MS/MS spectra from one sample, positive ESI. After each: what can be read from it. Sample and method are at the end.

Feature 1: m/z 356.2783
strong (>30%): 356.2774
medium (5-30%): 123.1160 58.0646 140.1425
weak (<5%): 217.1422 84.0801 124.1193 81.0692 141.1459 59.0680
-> Ion formula C20H38NO4+; adduct and structure open. Likely class: Fatty Acyls. It comes off at 401 s.
Peak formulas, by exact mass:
- m/z 58.0646 C3H8N+
- m/z 81.0692 C6H9+
- m/z 84.0801 C5H10N+
- m/z 123.1160 C9H15+
- m/z 140.1425 C9H18N+
- m/z 217.1422 C11H21O4+
- m/z 356.2774 C20H38NO4+ (precursor)

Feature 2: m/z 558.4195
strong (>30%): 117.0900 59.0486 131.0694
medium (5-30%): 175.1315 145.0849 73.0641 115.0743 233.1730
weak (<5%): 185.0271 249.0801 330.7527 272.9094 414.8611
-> Best structure, with high confidence: PPG (9), CC(O)COC(C)COC(C)COC(C)COC(C)COC(C)COC(C)COC(C)COC(C)CO (C27H56O10, [M+NH4]+). Likely class: Organooxygen compounds. It comes off at 464 s.
Ranked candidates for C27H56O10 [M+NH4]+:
- PPG (9), CC(O)COC(C)COC(C)COC(C)COC(C)COC(C)COC(C)COC(C)COC(C)CO: 91%
- other: 9%
Peak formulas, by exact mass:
- m/z 59.0486 C3H7O+
- m/z 73.0641 C4H9O+
- m/z 115.0743 C6H11O2+
- m/z 117.0900 C6H13O2+
- m/z 131.0694 C6H11O3+
- m/z 145.0849 C7H13O3+
- m/z 175.1315 C9H19O3+
- m/z 185.0271 C4H9O8+
- m/z 233.1730 C12H25O4+

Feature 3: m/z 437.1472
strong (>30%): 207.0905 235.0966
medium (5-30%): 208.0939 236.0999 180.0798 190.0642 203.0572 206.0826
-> Level 2: Losartan carboxylic acid | C22H21ClN6O2 | [M+H]+ | CCCCc1nc(Cl)c(C(=O)O)n1Cc1ccc(-c2ccccc2-c2nn[nH]n2)cc1. (Benzenoids / Benzene and substituted derivatives). It comes off at 451 s.
Peak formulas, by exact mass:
- m/z 180.0798 C13H10N+
- m/z 190.0642 C14H8N+
- m/z 203.0572 C8H12ClN2O2+ (*n1c(CCCC)nc(Cl)c1C(=O)O)
- m/z 207.0905 C14H11N2+
- m/z 235.0966 C14H11N4+ (*Cc1ccc(-c2ccccc2-c2nn[nH]n2)cc1)

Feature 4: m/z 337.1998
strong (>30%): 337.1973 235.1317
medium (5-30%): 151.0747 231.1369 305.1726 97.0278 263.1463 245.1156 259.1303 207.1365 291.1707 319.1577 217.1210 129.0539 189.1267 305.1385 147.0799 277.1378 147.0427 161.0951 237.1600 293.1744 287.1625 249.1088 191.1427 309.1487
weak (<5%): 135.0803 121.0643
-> Ion formula C19H29O5+; adduct and structure open. It comes off at 395 s.
Peak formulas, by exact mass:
- m/z 97.0278 C5H5O2+
- m/z 121.0643 C8H9O+
- m/z 129.0539 C6H9O3+
- m/z 135.0803 C9H11O+
- m/z 147.0427 C9H7O2+
- m/z 147.0799 C10H11O+
- m/z 151.0747 C9H11O2+
- m/z 161.0951 C11H13O+
- m/z 189.1267 C13H17O+
- m/z 207.1365 C13H19O2+
- m/z 217.1210 C14H17O2+
- m/z 231.1369 C15H19O2+
- m/z 235.1317 C14H19O3+
- m/z 259.1303 C16H19O3+
- m/z 287.1625 C18H23O3+
- m/z 305.1726 C18H25O4+
- m/z 337.1973 C19H29O5+ (precursor)

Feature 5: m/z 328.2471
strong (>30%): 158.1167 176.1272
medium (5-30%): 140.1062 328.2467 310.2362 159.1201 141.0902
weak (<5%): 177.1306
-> Level 2: C18H33NO4 | [M+H]+ | CC(C)CC1NC(=O)CCCCCCCC(C)OC(=O)CC1O. It comes off at 471 s.
Peak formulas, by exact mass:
- m/z 140.1062 C8H14NO+
- m/z 158.1167 C8H16NO2+
- m/z 176.1272 C8H18NO3+
- m/z 310.2362 C18H32NO3+
- m/z 328.2467 C18H34NO4+ (precursor)

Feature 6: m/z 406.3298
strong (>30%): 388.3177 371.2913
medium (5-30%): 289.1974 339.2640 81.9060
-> Likely formula C25H43NO3 ([M+H]+, ion C25H44NO3+). It comes off at 479 s.
Ranked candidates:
- COC(=O)CCC(C)C1CCC2C3CCC4CC(N)CCC4(C)C3CC(O)C12C as [M+H]+ (in silico): 10%
- Desoxyscalarin, CC1(C)CCCC2(C)C1CCC1(C)C2CC(O)C2(C)C3C(=CCC12)COC3O as [M+NH4]+: 4%
- other: 86%
Peak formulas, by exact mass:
- m/z 371.2913 C25H39O2+
- m/z 388.3177 C25H42NO2+

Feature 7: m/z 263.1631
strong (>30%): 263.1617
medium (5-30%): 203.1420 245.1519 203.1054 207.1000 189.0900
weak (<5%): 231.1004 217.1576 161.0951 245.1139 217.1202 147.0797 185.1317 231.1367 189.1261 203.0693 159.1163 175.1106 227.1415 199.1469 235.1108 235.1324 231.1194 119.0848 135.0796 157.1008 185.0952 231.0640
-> Ion formula C16H23O3+; adduct and structure open. It comes off at 399 s.
Peak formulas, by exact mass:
- m/z 119.0848 C9H11+
- m/z 135.0796 C9H11O+
- m/z 147.0797 C10H11O+
- m/z 157.1008 C12H13+
- m/z 159.1163 C12H15+
- m/z 161.0951 C11H13O+
- m/z 175.1106 C12H15O+
- m/z 185.0952 C13H13O+
- m/z 185.1317 C14H17+
- m/z 189.0900 C12H13O2+
- m/z 189.1261 C13H17O+
- m/z 199.1469 C15H19+
- m/z 203.1054 C13H15O2+
- m/z 203.1420 C14H19O+
- m/z 207.1000 C12H15O3+
- m/z 217.1202 C14H17O2+
- m/z 217.1576 C15H21O+
- m/z 227.1415 C16H19O+
- m/z 231.1367 C15H19O2+
- m/z 245.1519 C16H21O2+
- m/z 263.1617 C16H23O3+ (precursor)

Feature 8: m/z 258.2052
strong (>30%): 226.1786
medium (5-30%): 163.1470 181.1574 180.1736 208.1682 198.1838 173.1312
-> Likely formula C14H27NO3 ([M+H]+, ion C14H28NO3+). Likely class: Fatty Acyls. It comes off at 478 s.
Ranked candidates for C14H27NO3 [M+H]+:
- COC(=O)CCCCCCCCCCCC(N)=O (in silico): 8%
- 14-amino-14-oxotetradecanoic acid, NC(=O)CCCCCCCCCCCCC(=O)O (in silico): 3%
- other: 89%
Peak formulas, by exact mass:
- m/z 163.1470 C12H19+
- m/z 173.1312 C13H17+
- m/z 180.1736 C12H22N+
- m/z 181.1574 C12H21O+
- m/z 198.1838 C12H24NO+
- m/z 208.1682 C13H22NO+
- m/z 226.1786 C13H24NO2+

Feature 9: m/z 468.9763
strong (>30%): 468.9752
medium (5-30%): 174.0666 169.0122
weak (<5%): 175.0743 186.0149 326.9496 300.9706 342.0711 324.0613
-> No annotation. It comes off at 422 s.

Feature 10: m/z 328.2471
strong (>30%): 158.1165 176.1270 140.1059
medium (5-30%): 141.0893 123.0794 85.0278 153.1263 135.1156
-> C18H33NO4, [M+H]+: CC(C)CC1NC(=O)CCCCCCCC(C)OC(=O)CC1O or an isomer (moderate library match). It comes off at 417 s.
Peak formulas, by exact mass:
- m/z 123.0794 C8H11O+
- m/z 135.1156 C10H15+
- m/z 140.1059 C8H14NO+
- m/z 158.1165 C8H16NO2+
- m/z 176.1270 C8H18NO3+

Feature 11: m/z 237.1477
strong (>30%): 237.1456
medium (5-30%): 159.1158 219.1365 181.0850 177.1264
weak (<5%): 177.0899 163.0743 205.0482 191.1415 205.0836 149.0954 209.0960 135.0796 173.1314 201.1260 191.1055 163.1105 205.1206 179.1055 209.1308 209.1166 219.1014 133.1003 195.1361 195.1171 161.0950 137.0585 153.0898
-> Ion formula C14H21O3+; adduct and structure open. It comes off at 350 s.
Peak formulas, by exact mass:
- m/z 133.1003 C10H13+
- m/z 135.0796 C9H11O+
- m/z 137.0585 C8H9O2+
- m/z 149.0954 C10H13O+
- m/z 153.0898 C9H13O2+
- m/z 159.1158 C12H15+
- m/z 161.0950 C11H13O+
- m/z 163.0743 C10H11O2+
- m/z 163.1105 C11H15O+
- m/z 173.1314 C13H17+
- m/z 177.0899 C11H13O2+
- m/z 177.1264 C12H17O+
- m/z 179.1055 C11H15O2+
- m/z 181.0850 C10H13O3+
- m/z 191.1055 C12H15O2+
- m/z 191.1415 C13H19O+
- m/z 195.1361 C12H19O2+
- m/z 201.1260 C14H17O+
- m/z 205.1206 C13H17O2+
- m/z 209.1166 C12H17O3+
- m/z 219.1365 C14H19O2+
- m/z 237.1456 C14H21O3+ (precursor)

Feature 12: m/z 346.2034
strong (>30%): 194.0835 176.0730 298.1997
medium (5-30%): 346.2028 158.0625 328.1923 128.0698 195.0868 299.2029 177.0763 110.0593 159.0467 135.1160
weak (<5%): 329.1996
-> Tentative composition C17H32NO4S+. It comes off at 427 s.
Peak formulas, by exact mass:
- m/z 110.0593 C6H8NO+
- m/z 128.0698 C6H10NO2+
- m/z 135.1160 C10H15+
- m/z 158.0625 C7H12NOS+
- m/z 159.0467 C7H11O2S+
- m/z 176.0730 C7H14NO2S+
- m/z 194.0835 C7H16NO3S+
- m/z 298.1997 C16H28NO4+
- m/z 328.1923 C17H30NO3S+
- m/z 346.2028 C17H32NO4S+ (precursor)

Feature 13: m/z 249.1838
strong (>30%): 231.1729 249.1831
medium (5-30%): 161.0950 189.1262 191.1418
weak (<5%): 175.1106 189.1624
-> Likely formula C16H24O2 ([M+H]+, ion C16H25O2+). It comes off at 478 s.
Ranked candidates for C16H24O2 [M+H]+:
- CC1=C2CC3CC(CO)C(C)C2(CC1=O)C3(C)C: 13%
- CCCC1CCC2=C(CCC3(C)C2=CCC3O)O1: 8%
- CC1(C)CCCC2(C)C1=CC(=O)C1(C)OCCC21: 4%
- other: 75%
Peak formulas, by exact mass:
- m/z 161.0950 C11H13O+
- m/z 175.1106 C12H15O+
- m/z 189.1262 C13H17O+
- m/z 189.1624 C14H21+
- m/z 191.1418 C13H19O+
- m/z 231.1729 C16H23O+
- m/z 249.1831 C16H25O2+ (precursor)

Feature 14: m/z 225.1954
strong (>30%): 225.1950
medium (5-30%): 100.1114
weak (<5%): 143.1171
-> Best structure, with high confidence: Dicyclohexylurea, O=C(NC1CCCCC1)NC1CCCCC1 (C13H24N2O, [M+H]+). Likely class: Organic carbonic acids and derivatives. It comes off at 448 s.
Ranked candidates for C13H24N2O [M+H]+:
- Dicyclohexylurea, O=C(NC1CCCCC1)NC1CCCCC1: 94%
- other: 6%
Peak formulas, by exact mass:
- m/z 100.1114 C6H14N+ (*NC1CCCCC1)
- m/z 143.1171 C7H15N2O+ (*NC(=O)NC1CCCCC1)
- m/z 225.1950 C13H25N2O+ (precursor)

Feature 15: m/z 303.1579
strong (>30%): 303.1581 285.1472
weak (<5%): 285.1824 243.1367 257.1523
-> Likely formula C18H22O4 ([M+H]+, ion C18H23O4+). It comes off at 442 s.
Ranked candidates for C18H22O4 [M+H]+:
- CC1(C)CCCC2(C)c3cc(O)c(C(=O)O)cc3C(=O)CC12 (in silico): 5%
- Compound3 from S.guyanensis, CC1(C)C(=O)CCC2(C)c3cc(O)c(C(=O)O)cc3CCC12: 5%
- CC1=C2C=C3CCC4C(C)(C)OC(=O)C4(C)C3CC2OC1=O: 4%
- CC1=CC2c3c(cc(C)c(C(=O)O)c3O)OC(C)(C)C2CC1: 3%
- other: 83%
Peak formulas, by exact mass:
- m/z 243.1367 C16H19O2+
- m/z 257.1523 C17H21O2+
- m/z 285.1472 C18H21O3+
- m/z 303.1581 C18H23O4+ (precursor)

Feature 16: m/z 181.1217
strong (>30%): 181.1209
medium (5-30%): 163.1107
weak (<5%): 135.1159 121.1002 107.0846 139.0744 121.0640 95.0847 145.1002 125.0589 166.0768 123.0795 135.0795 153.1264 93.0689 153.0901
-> Level 2: Dihydroactinidiolide | C11H16O2 | [M+H]+ | CC1(C)CCCC2(C)OC(=O)C=C12. Belongs to Organoheterocyclic compounds / Benzofurans. It comes off at 410 s.
Peak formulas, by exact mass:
- m/z 93.0689 C7H9+
- m/z 95.0847 C7H11+
- m/z 107.0846 C8H11+
- m/z 121.1002 C9H13+
- m/z 123.0795 C8H11O+
- m/z 125.0589 C7H9O2+
- m/z 135.1159 C10H15+
- m/z 139.0744 C8H11O2+
- m/z 145.1002 C11H13+
- m/z 153.1264 C10H17O+
- m/z 163.1107 C11H15O+
- m/z 181.1209 C11H17O2+ (precursor)

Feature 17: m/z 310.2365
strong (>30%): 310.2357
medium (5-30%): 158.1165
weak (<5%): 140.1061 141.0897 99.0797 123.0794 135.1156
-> Ion formula C18H32NO3+; adduct and structure open. It comes off at 472 s.
Peak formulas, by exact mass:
- m/z 99.0797 C6H11O+
- m/z 123.0794 C8H11O+
- m/z 135.1156 C10H15+
- m/z 140.1061 C8H14NO+
- m/z 141.0897 C8H13O2+
- m/z 158.1165 C8H16NO2+
- m/z 310.2357 C18H32NO3+ (precursor)

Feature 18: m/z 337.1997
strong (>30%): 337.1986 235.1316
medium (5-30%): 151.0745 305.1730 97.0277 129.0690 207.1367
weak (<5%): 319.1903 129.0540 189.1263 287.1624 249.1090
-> Likely formula C19H28O5 ([M+H]+, ion C19H29O5+). It comes off at 416 s.
Peak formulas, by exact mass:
- m/z 97.0277 C5H5O2+
- m/z 129.0540 C6H9O3+
- m/z 129.0690 C10H9+
- m/z 151.0745 C9H11O2+
- m/z 189.1263 C13H17O+
- m/z 207.1367 C13H19O2+
- m/z 235.1316 C14H19O3+
- m/z 287.1624 C18H23O3+
- m/z 305.1730 C18H25O4+
- m/z 337.1986 C19H29O5+ (precursor)

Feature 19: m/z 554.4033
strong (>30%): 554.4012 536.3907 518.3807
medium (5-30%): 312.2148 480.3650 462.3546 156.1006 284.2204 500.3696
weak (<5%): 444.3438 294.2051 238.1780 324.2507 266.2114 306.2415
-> Likely formula C31H55NO7 ([M+H]+, ion C31H56NO7+). It comes off at 445 s.
Peak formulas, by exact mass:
- m/z 156.1006 C8H14NO2+
- m/z 238.1780 C14H24NO2+
- m/z 284.2204 C16H30NO3+
- m/z 294.2051 C17H28NO3+
- m/z 312.2148 C17H30NO4+
- m/z 324.2507 C19H34NO3+
- m/z 444.3438 C28H46NO3+
- m/z 462.3546 C28H48NO4+
- m/z 480.3650 C28H50NO5+
- m/z 500.3696 C31H50NO4+
- m/z 518.3807 C31H52NO5+
- m/z 536.3907 C31H54NO6+
- m/z 554.4012 C31H56NO7+ (precursor)

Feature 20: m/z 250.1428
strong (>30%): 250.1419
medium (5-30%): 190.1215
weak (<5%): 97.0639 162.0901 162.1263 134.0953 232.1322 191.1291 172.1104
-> Ion formula C14H20NO3+; adduct and structure open. It comes off at 375 s.
Peak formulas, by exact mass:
- m/z 97.0639 C6H9O+
- m/z 134.0953 C9H12N+
- m/z 162.0901 C10H12NO+
- m/z 162.1263 C11H16N+
- m/z 172.1104 C12H14N+
- m/z 190.1215 C12H16NO+
- m/z 232.1322 C14H18NO2+
- m/z 250.1419 C14H20NO3+ (precursor)

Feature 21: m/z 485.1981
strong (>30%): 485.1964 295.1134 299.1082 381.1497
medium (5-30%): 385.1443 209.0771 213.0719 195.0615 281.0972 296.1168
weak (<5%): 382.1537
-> Likely formula C21H34O11 ([M+Na]+, ion C21H34NaO11+). Likely class: Carboxylic acids and derivatives. It comes off at 449 s.
Ranked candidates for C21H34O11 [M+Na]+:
- COC(=O)CC(C)OC(=O)CC(C)OC(=O)CC(C)OC(=O)CC(C)OC(=O)CC(C)O (in silico): 23%
- other: 77%
Peak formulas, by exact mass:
- m/z 195.0615 C8H12NaO4+
- m/z 209.0771 C9H14NaO4+
- m/z 213.0719 C8H14NaO5+
- m/z 281.0972 C12H18NaO6+
- m/z 295.1134 C13H20NaO6+
- m/z 299.1082 C12H20NaO7+
- m/z 381.1497 C17H26NaO8+
- m/z 385.1443 C16H26NaO9+
- m/z 485.1964 C21H34NaO11+ (precursor)

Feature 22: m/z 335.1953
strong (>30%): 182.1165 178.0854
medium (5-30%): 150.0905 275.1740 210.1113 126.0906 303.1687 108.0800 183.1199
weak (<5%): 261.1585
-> Likely formula C18H26N2O4 ([M+H]+, ion C18H27N2O4+). It comes off at 377 s.
Peak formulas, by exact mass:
- m/z 108.0800 C7H10N+
- m/z 126.0906 C7H12NO+
- m/z 150.0905 C9H12NO+
- m/z 178.0854 C10H12NO2+
- m/z 182.1165 C10H16NO2+
- m/z 210.1113 C11H16NO3+
- m/z 261.1585 C15H21N2O2+
- m/z 275.1740 C16H23N2O2+
- m/z 303.1687 C17H23N2O3+

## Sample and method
Source given for the study: environmental samples
Acquired on: LTQ Orbitrap Elite
Material: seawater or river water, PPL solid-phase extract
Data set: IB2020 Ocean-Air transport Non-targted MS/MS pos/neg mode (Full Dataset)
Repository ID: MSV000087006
